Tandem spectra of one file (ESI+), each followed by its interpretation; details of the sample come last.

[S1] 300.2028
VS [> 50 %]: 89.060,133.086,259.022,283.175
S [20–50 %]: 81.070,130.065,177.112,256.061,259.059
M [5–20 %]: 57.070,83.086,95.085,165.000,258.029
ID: Composition C12H30NO7+; not identified further. (p = 0.99). RT = 1.6 min.
Peak formulas, by exact mass: 57.070: C4H9+; 81.070: C6H9+; 83.086: C6H11+; 89.060: C4H9O2+; 95.085: C7H11+; 133.086: C6H13O3+ (loss of C6H17NO4); 283.175: C12H27O7+ (loss of NH3)

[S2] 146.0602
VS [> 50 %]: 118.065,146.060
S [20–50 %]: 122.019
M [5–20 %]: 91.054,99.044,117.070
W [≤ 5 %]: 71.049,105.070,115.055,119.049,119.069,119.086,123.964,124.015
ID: Composition C9H8NO+; not identified further. (p = 1.00). RT = 1.6 min.
Peak formulas, by exact mass: 91.054: C7H7+ (loss of C2HNO); 118.065: C8H8N+ (loss of CO); 119.049: C8H7O+ (loss of HCN); 146.060: C9H8NO+ precursor

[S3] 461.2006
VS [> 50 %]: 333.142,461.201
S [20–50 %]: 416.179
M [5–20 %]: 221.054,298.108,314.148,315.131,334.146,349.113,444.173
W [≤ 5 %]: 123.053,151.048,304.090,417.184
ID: Likely formula C20H30N4O7 ([M+Na]+, ion C20H30N4NaO7+). Likely class: Carboxylic acids and derivatives. (p = 0.99). RT = 1.3 min.
Peak formulas, by exact mass: 123.053: C4H8N2NaO+; 151.048: C5H8N2NaO2+; 221.054: C8H10N2NaO4+; 298.108: C17H16NO4+ (loss of C3H14N3NaO3); 304.090: C12H15N3NaO5+ (loss of C8H15NO2); 314.148: C15H21N3NaO3+ (loss of C5H9NO4); 349.113: C13H18N4NaO6+ (loss of C7H12O); 416.179: C19H27N3NaO6+ (loss of CH3NO); 444.173: C20H27N3NaO7+ (loss of NH3); 461.201: C20H30N4NaO7+ precursor

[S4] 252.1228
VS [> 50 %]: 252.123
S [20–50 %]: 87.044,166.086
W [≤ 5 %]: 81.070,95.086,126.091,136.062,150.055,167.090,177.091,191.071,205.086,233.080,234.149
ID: Composition C13H18NO4+; not identified further. (p = 0.99). RT = 1.5 min.
Peak formulas, by exact mass: 81.070: C6H9+ (loss of C7H9NO4); 87.044: C4H7O2+ (loss of C9H11NO2); 95.086: C7H11+ (loss of C6H7NO4); 126.091: C7H12NO+ (loss of C6H6O3); 150.055: C8H8NO2+ (loss of C5H10O2); 166.086: C9H12NO2+ (loss of C4H6O2); 177.091: C11H13O2+ (loss of C2H5NO2); 191.071: C11H11O3+ (loss of C2H7NO); 205.086: C12H13O3+ (loss of CH5NO); 252.123: C13H18NO4+ precursor

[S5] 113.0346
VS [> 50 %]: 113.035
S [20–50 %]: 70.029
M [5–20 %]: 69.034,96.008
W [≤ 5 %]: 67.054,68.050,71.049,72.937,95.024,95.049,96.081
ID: C4H4N2O2, seen as [M+H]+. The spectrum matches Uracil, O=c1cc[nH]c(=O)[nH]1 (MSI level 2). A positional isomer or stereoisomer could give the same spectrum. Compound class: Organoheterocyclic compounds > Diazines. RT = 0.3 min.
Peak formulas, by exact mass: 70.029: C3H4NO+ (loss of HNCO); 95.024: C4H3N2O+ (loss of H2O); 96.008: C4H2NO2+ (loss of NH3); 113.035: C4H5N2O2+ precursor

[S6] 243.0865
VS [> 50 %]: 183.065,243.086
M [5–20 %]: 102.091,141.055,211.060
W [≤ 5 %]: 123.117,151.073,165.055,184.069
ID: Likely formula C11H14O6 ([M+H]+, ion C11H15O6+). Likely class: Pyrans. (p = 0.97). RT = 1.8 min.
Peak formulas, by exact mass: 141.055: C7H9O3+ (loss of C4H6O3); 183.065: C9H11O4+ (loss of C2H4O2); 211.060: C10H11O5+ (loss of CH4O); 243.086: C11H15O6+ precursor

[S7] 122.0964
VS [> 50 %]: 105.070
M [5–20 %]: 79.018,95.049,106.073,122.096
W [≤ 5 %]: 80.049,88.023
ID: Composition C8H12N+; not identified further. Likely class: Benzene and substituted derivatives. (p = 1.00). RT = 0.6 min.
Peak formulas, by exact mass: 80.049: C5H6N+ (loss of C3H6); 105.070: C8H9+ (loss of NH3); 122.096: C8H12N+ precursor

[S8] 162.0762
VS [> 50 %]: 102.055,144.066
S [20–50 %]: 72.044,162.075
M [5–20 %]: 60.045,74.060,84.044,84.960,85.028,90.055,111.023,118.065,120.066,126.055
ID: Likely formula C6H11NO4 ([M+H]+, ion C6H12NO4+). (p = 0.90). RT = 0.4 min.
Peak formulas, by exact mass: 60.045: C2H6NO+ (loss of C4H6O3); 72.044: C3H6NO+ (loss of C3H6O3); 74.060: C3H8NO+ (loss of C3H4O3); 84.044: C4H6NO+ (loss of C2H6O3); 85.028: C4H5O2+ (loss of C2H7NO2); 90.055: C3H8NO2+ (loss of C3H4O2); 102.055: C4H8NO2+ (loss of C2H4O2); 120.066: C4H10NO3+ (loss of C2H2O); 126.055: C6H8NO2+ (loss of 2 H2O); 144.066: C6H10NO3+ (loss of H2O); 162.075: C6H12NO4+ precursor

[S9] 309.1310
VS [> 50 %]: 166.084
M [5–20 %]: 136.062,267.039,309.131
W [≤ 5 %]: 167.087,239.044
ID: Not annotated. RT = 0.2 min

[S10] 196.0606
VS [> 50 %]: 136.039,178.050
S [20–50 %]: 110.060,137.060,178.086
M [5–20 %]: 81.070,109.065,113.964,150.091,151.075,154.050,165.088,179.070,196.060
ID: Likely formula C9H9NO4 ([M+H]+, ion C9H10NO4+). (p = 0.99). RT = 1.2 min.
Peak formulas, by exact mass: 81.070: C6H9+ (loss of C3HNO4); 109.065: C7H9O+ (loss of C2HNO3); 110.060: C6H8NO+ (loss of C3H2O3); 136.039: C7H6NO2+ (loss of C2H4O2); 137.060: C8H9O2+ (loss of CHNO2); 154.050: C7H8NO3+ (loss of C2H2O); 178.050: C9H8NO3+ (loss of H2O); 196.060: C9H10NO4+ precursor

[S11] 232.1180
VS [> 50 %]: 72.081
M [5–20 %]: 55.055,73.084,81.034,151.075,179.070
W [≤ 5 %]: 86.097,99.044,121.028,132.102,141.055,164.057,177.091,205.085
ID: Composition C10H18NO5+; not identified further. (p = 1.00). RT = 1.2 min.
Peak formulas, by exact mass: 55.055: C4H7+ (loss of C6H11NO5); 81.034: C5H5O+ (loss of C5H13NO4); 99.044: C5H7O2+ (loss of C5H11NO3); 141.055: C7H9O3+ (loss of C3H9NO2); 151.075: C9H11O2+ (loss of CH7NO3); 179.070: C10H11O3+ (loss of 2 H2O + NH3)

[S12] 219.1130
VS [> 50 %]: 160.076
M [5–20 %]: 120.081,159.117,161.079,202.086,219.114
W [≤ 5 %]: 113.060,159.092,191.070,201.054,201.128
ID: Likely formula C12H14N2O2 ([M+H]+, ion C12H15N2O2+). Likely class: Indoles and derivatives. (p = 0.89). RT = 1.8 min.
Peak formulas, by exact mass: 120.081: C8H10N+ (loss of C4H5NO2); 160.076: C10H10NO+ (loss of C2H5NO); 202.086: C12H12NO2+ (loss of NH3); 219.114: C12H15N2O2+ precursor

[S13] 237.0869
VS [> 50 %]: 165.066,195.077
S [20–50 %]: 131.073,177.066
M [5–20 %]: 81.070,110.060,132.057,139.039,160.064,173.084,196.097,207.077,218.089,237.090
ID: Ion formula probably C11H13N2O4+. (p = 0.78). RT = 1.2 min.
Peak formulas, by exact mass: 81.070: C6H9+ (loss of C5H4N2O4); 110.060: C6H8NO+ (loss of C5H5NO3); 131.073: C9H9N+•; 139.039: C7H7O3+ (loss of C4H6N2O); 165.066: C8H9N2O2+ (loss of C3H4O2); 177.066: C9H9N2O2+ (loss of C2H4O2); 195.077: C9H11N2O3+ (loss of C2H2O); 207.077: C10H11N2O3+ (loss of CH2O); 237.090: C11H13N2O4+ precursor

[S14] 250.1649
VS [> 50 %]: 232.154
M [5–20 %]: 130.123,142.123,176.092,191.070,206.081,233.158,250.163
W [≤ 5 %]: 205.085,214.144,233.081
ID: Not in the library, but it fragments like *NC(C=O)C(O)C(O)C(O)CO with * = one 10:1 alkyl chain offset by -68.0626 = -C5H8. That gives C11H23NO5 ([M+H]+). The scaffold is a hypothesis. RT = 0.6 min.
Peak formulas, by exact mass: 130.123: C7H16NO+ (loss of C4H8O4); 142.123: C8H16NO+ (loss of C3H8O4); 176.092: C7H14NO4+ (loss of C4H10O); 214.144: C11H20NO3+ (loss of 2 H2O); 232.154: C11H22NO4+ (loss of H2O); 250.163: C11H24NO5+ precursor

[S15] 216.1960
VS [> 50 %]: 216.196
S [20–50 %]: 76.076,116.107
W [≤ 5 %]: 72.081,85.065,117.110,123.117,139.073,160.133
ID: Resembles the [M+H]+ spectrum of 4-Hydroxy-1-(2-hydroxyethyl)-2,2,6,6-tetramethylpiperidine (CC1(C)CC(O)CC(C)(C)N1CCO, m/z 202.1802); the precursor differs by +CH2. Ion C12H26NO2+, neutral C12H25NO2. The link is tentative. RT = 0.4 min.
Peak formulas, by exact mass: 72.081: C4H10N+ (loss of C8H16O2); 76.076: C3H10NO+ (loss of C9H16O); 85.065: C5H9O+ (loss of C7H17NO); 116.107: C6H14NO+ (loss of C6H12O); 123.117: C9H15+ (loss of C3H11NO2); 216.196: C12H26NO2+ precursor

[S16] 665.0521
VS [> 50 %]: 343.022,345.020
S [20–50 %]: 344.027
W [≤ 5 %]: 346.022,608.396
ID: Unassigned. RT = 1.2 min

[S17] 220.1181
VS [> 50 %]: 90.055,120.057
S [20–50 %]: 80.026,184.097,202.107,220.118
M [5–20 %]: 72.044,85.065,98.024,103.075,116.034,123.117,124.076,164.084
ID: C9H17NO5, [M+H]+: pantothenic acid or an isomer (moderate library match). CC(C)(CO)C(O)C(=O)NCCC(=O)O. Compound class: Organic oxygen compounds / Organooxygen compounds. RT = 0.6 min.
Peak formulas, by exact mass: 72.044: C3H6NO+ (loss of C6H12O4); 85.065: C5H9O+ (loss of C4H9NO4); 90.055: C3H8NO2+ (loss of C6H10O3); 98.024: C4H4NO2+ (loss of C5H14O3); 103.075: C5H11O2+ (loss of C4H7NO3); 116.034: C4H6NO3+ (loss of C5H12O2); 124.076: C7H10NO+ (loss of C2H8O4); 184.097: C9H14NO3+ (loss of 2 H2O); 202.107: C9H16NO4+ (loss of H2O); 220.118: C9H18NO5+ precursor

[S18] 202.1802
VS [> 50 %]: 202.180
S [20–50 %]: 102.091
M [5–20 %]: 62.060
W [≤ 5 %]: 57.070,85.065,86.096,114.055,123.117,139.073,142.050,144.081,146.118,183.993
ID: Composition C11H24NO2+; not identified further. (p = 0.99). RT = 0.4 min.
Structure candidates for C11H23NO2 [M+H]+, most likely first: 4-Hydroxy-1-(2-hydroxyethyl)-2,2,6,6-tetramethylpiperidine, CC1(C)CC(O)CC(C)(C)N1CCO (20%); not listed (80%)
Peak formulas, by exact mass: 62.060: C2H8NO+ (loss of C9H16O); 85.065: C5H9O+ (loss of C6H15NO); 86.096: C5H12N+ (loss of C6H12O2); 102.091: C5H12NO+ (loss of C6H12O); 123.117: C9H15+ (loss of C2H9NO2); 146.118: C7H16NO2+ (loss of C4H8); 202.180: C11H24NO2+ precursor

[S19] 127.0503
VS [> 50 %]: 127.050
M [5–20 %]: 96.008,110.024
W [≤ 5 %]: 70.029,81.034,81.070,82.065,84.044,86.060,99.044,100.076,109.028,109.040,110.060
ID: Likely formula C5H6N2O2 ([M+H]+, ion C5H7N2O2+). Likely class: Diazines. (p = 0.99). RT = 0.5 min.
Peak formulas, by exact mass: 70.029: C3H4NO+ (loss of C2H3NO); 84.044: C4H6NO+ (loss of HNCO); 96.008: C4H2NO2+ (loss of CH5N); 109.040: C5H5N2O+ (loss of H2O); 110.024: C5H4NO2+ (loss of NH3); 127.050: C5H7N2O2+ precursor

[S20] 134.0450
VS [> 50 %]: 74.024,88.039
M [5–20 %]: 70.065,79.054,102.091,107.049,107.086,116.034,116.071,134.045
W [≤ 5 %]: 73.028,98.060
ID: [M+H]+ of C4H7NO4: Aspartic acid, NC(CC(=O)O)C(=O)O. (p = 0.99). RT = 0.2 min.
Structure candidates for C4H7NO4 [M+H]+, most likely first: Aspartic acid, NC(CC(=O)O)C(=O)O (99%); not listed (1%)
Peak formulas, by exact mass: 74.024: C2H4NO2+ (loss of C2H4O2); 88.039: C3H6NO2+ (loss of CH2O2); 116.034: C4H6NO3+ (loss of H2O); 134.045: C4H8NO4+ precursor

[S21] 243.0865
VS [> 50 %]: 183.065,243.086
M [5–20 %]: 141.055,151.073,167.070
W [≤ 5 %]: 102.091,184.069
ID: Likely formula C11H14O6 ([M+H]+, ion C11H15O6+). Likely class: Pyrans. (p = 0.98). RT = 2.1 min.
Peak formulas, by exact mass: 141.055: C7H9O3+ (loss of C4H6O3); 167.070: C9H11O3+ (loss of C2H4O3); 183.065: C9H11O4+ (loss of C2H4O2); 243.086: C11H15O6+ precursor

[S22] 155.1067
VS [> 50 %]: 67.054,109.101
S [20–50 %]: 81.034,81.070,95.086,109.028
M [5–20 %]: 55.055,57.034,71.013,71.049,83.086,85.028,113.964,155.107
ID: Likely formula C9H14O2 ([M+H]+, ion C9H15O2+). (p = 0.82). RT = 0.0 min.
Peak formulas, by exact mass: 55.055: C4H7+ (loss of C5H8O2); 57.034: C3H5O+ (loss of C6H10O); 67.054: C5H7+ (loss of C4H8O2); 71.013: C3H3O2+ (loss of C6H12); 71.049: C4H7O+ (loss of C5H8O); 81.034: C5H5O+ (loss of C4H10O); 81.070: C6H9+ (loss of C3H6O2); 83.086: C6H11+ (loss of C3H4O2); 85.028: C4H5O2+ (loss of C5H10); 95.086: C7H11+ (loss of C2H4O2); 109.101: C8H13+ (loss of CH2O2); 155.107: C9H15O2+ precursor

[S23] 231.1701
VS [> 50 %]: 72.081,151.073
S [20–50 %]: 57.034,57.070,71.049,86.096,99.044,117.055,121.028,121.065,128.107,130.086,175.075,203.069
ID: Likely formula C11H22N2O3 ([M+H]+, ion C11H23N2O3+). Likely class: Carboxylic acids and derivatives. (p = 0.92). RT = 1.4 min.
Peak formulas, by exact mass: 57.034: C3H5O+ (loss of C8H18N2O2); 57.070: C4H9+ (loss of C7H14N2O3); 71.049: C4H7O+ (loss of C7H16N2O2); 72.081: C4H10N+ (loss of C7H13NO3); 86.096: C5H12N+ (loss of C6H11NO3); 99.044: C5H7O2+ (loss of C6H16N2O); 117.055: C5H9O3+ (loss of C6H14N2); 121.028: C7H5O2+ (loss of C4H18N2O); 121.065: C8H9O+ (loss of C3H14N2O2); 128.107: C7H14NO+ (loss of C4H9NO2); 130.086: C6H12NO2+ (loss of C5H11NO)

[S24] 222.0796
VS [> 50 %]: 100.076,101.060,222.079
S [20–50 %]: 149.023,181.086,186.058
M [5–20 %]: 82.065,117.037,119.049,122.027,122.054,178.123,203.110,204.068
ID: Likely formula C8H15NO4S ([M+H]+, ion C8H16NO4S+). Likely class: Carboxylic acids and derivatives. (p = 0.94). RT = 0.7 min.
Structure candidates for C8H15NO4S [M+H]+, most likely first: 5-[[(1R)-1-carboxy-2-sulfanylethyl]amino]pentanoic acid, O=C(O)CCCCNC(CS)C(=O)O (15%); not listed (85%)
Peak formulas, by exact mass: 82.065: C5H8N+ (loss of C3H8O4S); 100.076: C5H10NO+ (loss of C3H6O3S); 101.060: C5H9O2+ (loss of C3H7NO2S); 117.037: C5H9OS+ (loss of C3H7NO3); 119.049: C8H7O+ (loss of H9NO3S); 122.027: C3H8NO2S+ (loss of C5H8O2); 186.058: C8H12NO2S+ (loss of 2 H2O); 204.068: C8H14NO3S+ (loss of H2O); 222.079: C8H16NO4S+ precursor

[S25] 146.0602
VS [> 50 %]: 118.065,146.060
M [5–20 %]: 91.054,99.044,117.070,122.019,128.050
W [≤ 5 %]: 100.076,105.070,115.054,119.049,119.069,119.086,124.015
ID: Composition C9H8NO+; not identified further. Likely class: Indoles and derivatives. (p = 1.00). RT = 2.2 min.
Peak formulas, by exact mass: 91.054: C7H7+ (loss of C2HNO); 118.065: C8H8N+ (loss of CO); 119.049: C8H7O+ (loss of HCN); 128.050: C9H6N+ (loss of H2O); 146.060: C9H8NO+ precursor

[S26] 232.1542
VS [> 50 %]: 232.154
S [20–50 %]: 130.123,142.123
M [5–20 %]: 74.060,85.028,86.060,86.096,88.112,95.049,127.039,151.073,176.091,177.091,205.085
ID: Composition C11H22NO4+; not identified further. (p = 0.97). RT = 0.5 min.
Structure candidates for C11H23NO5 [M+H-H2O]+, most likely first: CCCC(C)NC(C=O)C(O)C(O)C(O)CO (8%); 3,4,5,6-tetrahydroxy-2-(pentylamino)hexanal, CCCCCNC(C=O)C(O)C(O)C(O)CO (5%); not listed (87%)
Peak formulas, by exact mass: 74.060: C3H8NO+ (loss of C8H14O3); 85.028: C4H5O2+ (loss of C7H17NO2); 86.060: C4H8NO+ (loss of C7H14O3); 86.096: C5H12N+ (loss of C6H10O4); 88.112: C5H14N+ (loss of C6H8O4); 95.049: C6H7O+ (loss of C5H15NO3); 127.039: C6H7O3+ (loss of C5H15NO); 130.123: C7H16NO+ (loss of C4H6O3); 142.123: C8H16NO+ (loss of C3H6O3); 176.091: C7H14NO4+ (loss of C4H8); 232.154: C11H22NO4+ precursor

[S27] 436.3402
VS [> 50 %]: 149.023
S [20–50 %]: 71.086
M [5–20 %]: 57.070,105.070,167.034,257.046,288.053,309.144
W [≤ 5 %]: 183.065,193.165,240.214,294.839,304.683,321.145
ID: Likely formula C26H42O4 ([M+NH4]+, ion C26H46NO4+). Likely class: Benzene and substituted derivatives. (p = 0.94). RT = 0.7 min.
Structure candidates for C26H42O4 [M+NH4]+, most likely first: Dinonyl phthalate, CCCCCCCCCOC(=O)c1ccccc1C(=O)OCCCCCCCCC (4%); Di(2,6-dimethyl-4-heptyl) phthalate, CC(C)CC(CC(C)C)OC(=O)c1ccccc1C(=O)OC(CC(C)C)CC(C)C (4%); bis(2-propylhexyl) benzene-1,4-dicarboxylate, CCCCC(CCC)COC(=O)c1ccc(C(=O)OCC(CCC)CCCC)cc1 (3%); bis(3,5,5-trimethylhexyl) benzene-1,4-dicarboxylate, CC(CCOC(=O)c1ccc(C(=O)OCCC(C)CC(C)(C)C)cc1)CC(C)(C)C (3%); not listed (86%)
Peak formulas, by exact mass: 57.070: C4H9+; 71.086: C5H11+; 105.070: C8H9+; 149.023: C8H5O3+; 167.034: C8H7O4+; 183.065: C9H11O4+

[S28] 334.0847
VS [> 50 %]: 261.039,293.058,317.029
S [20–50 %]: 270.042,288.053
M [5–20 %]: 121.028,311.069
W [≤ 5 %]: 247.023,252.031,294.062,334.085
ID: No confident match or formula. RT = 2.0 min

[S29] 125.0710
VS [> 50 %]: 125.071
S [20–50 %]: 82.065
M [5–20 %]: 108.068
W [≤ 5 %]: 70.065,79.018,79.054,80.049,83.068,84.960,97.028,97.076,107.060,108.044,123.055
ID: Likely formula C6H8N2O ([M+H]+, ion C6H9N2O+). (p = 0.94). RT = 0.5 min.
Structure candidates, most likely first: 1-hydroxy-2-methylpyridin-1-ium-4-amine, Cc1cc(N)cc[n+]1O as [M+H]+ (15%); 4,6-dimethyl-1H-pyrimidin-2-one, Cc1cc(C)[nH]c(=O)n1 as [M+H]+ (7%); 1-hydroxy-3-methylpyridin-1-ium-4-amine, Cc1c[n+](O)ccc1N as [M+H]+ (6%); 2,5-Dimethylpyrazine 1-oxide, Cc1c[n+]([O-])c(C)cn1 as [M+H]+ (6%); 1-hydroxy-4-methylpyridin-1-ium-2-amine, Cc1cc[n+](O)c(N)c1 as [M+H]+ (5%); not listed (61%)
Peak formulas, by exact mass: 80.049: C5H6N+ (loss of CH3NO); 82.065: C5H8N+ (loss of HNCO); 97.076: C5H9N2+ (loss of CO); 107.060: C6H7N2+ (loss of H2O); 108.044: C6H6NO+ (loss of NH3); 108.068: C6H8N2+•; 125.071: C6H9N2O+ precursor

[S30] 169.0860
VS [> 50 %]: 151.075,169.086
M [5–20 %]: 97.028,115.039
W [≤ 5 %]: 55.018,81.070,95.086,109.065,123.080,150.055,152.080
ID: Composition C9H13O3+; not identified further. (p = 1.00). RT = 2.2 min.
Peak formulas, by exact mass: 55.018: C3H3O+ (loss of C6H10O2); 97.028: C5H5O2+ (loss of C4H8O); 109.065: C7H9O+ (loss of C2H4O2); 115.039: C5H7O3+ (loss of C4H6); 123.080: C8H11O+ (loss of CH2O2); 151.075: C9H11O2+ (loss of H2O); 169.086: C9H13O3+ precursor

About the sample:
Organism: Alternaria
Acquired on: Q Exactive
Study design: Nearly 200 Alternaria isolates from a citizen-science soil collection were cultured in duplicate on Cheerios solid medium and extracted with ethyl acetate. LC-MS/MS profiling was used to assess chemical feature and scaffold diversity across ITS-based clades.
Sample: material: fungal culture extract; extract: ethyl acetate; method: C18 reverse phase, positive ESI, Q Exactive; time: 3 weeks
Dataset: Chemical and Genetic Fungal Diversity
